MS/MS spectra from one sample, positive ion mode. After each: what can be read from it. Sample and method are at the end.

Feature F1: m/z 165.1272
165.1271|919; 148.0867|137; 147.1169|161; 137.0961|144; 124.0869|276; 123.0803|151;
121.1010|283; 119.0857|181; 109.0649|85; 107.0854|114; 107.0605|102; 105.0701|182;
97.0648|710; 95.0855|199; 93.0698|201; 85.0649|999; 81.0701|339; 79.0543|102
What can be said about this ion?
The ion is C11H17O+. Eluted at 554 s.
Annotated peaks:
- m/z 165.1271 C11H17O+ (precursor)
- m/z 147.1169 C11H15+ loss of H2O
- m/z 137.0961 C9H13O+ loss of C2H4
- m/z 123.0803 C8H11O+ loss of C3H6
- m/z 121.1010 C9H13+ loss of C2H4O
- m/z 119.0857 C9H11+ loss of C2H6O
- m/z 109.0649 C7H9O+ loss of C4H8
- m/z 107.0854 C8H11+ loss of C3H6O
- m/z 105.0701 C8H9+ loss of C3H8O
- m/z 97.0648 C6H9O+ loss of C5H8
- m/z 95.0855 C7H11+ loss of C4H6O
- m/z 93.0698 C7H9+ loss of C4H8O
- m/z 85.0649 C5H9O+ loss of C6H8
- m/z 81.0701 C6H9+ loss of C5H8O
- m/z 79.0543 C6H7+ loss of C5H10O

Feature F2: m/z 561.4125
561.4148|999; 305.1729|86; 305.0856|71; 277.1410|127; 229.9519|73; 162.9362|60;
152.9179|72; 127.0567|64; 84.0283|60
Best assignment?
Not annotated. Eluted at 540 s.

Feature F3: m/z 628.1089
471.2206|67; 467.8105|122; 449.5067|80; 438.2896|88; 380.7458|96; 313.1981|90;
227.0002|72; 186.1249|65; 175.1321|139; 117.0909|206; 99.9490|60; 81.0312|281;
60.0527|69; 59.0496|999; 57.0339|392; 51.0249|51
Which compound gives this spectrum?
No confident match or formula. Eluted at 633 s.

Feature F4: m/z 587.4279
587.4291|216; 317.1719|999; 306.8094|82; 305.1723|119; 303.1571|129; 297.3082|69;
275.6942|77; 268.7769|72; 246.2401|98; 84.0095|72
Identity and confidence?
Not annotated. Eluted at 574 s.

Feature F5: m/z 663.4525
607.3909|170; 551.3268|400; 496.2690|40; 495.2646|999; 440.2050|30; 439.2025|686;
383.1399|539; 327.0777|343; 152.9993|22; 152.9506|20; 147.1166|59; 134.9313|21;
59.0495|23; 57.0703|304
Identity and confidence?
No annotation. Eluted at 639 s.

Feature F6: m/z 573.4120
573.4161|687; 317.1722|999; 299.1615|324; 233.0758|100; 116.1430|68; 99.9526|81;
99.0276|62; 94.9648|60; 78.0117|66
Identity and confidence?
No annotation. Eluted at 537 s.

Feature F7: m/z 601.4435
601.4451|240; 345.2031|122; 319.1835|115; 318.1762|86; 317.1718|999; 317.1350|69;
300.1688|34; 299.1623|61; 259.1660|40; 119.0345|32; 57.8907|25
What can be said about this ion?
No annotation. Eluted at 566 s.

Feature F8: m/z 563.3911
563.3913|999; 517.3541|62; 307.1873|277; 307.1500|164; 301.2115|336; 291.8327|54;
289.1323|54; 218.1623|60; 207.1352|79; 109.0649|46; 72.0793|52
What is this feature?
No confident match or formula. Eluted at 534 s.

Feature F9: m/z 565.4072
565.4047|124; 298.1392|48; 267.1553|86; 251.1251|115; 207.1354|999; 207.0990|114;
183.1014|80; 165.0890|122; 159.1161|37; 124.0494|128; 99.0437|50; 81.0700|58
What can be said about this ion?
No annotation. Eluted at 521 s.

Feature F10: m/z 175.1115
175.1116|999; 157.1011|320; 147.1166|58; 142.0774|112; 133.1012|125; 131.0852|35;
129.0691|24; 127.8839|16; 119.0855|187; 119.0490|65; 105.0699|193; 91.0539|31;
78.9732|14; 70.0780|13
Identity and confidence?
The ion is C12H15O+. Eluted at 570 s.
Annotated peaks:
- m/z 175.1116 C12H15O+ (precursor)
- m/z 157.1011 C12H13+ loss of H2O
- m/z 147.1166 C11H15+ loss of CO
- m/z 142.0774 C11H10+•
- m/z 133.1012 C10H13+ loss of C2H2O
- m/z 131.0852 C10H11+ loss of C2H4O
- m/z 129.0691 C10H9+ loss of C2H6O
- m/z 119.0855 C9H11+ loss of C3H4O
- m/z 119.0490 C8H7O+ loss of C4H8
- m/z 105.0699 C8H9+ loss of C4H6O
- m/z 91.0539 C7H7+ loss of C5H8O

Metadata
Source given for the study: environmental samples
Mass spectrometer: Q Exactive
Preparation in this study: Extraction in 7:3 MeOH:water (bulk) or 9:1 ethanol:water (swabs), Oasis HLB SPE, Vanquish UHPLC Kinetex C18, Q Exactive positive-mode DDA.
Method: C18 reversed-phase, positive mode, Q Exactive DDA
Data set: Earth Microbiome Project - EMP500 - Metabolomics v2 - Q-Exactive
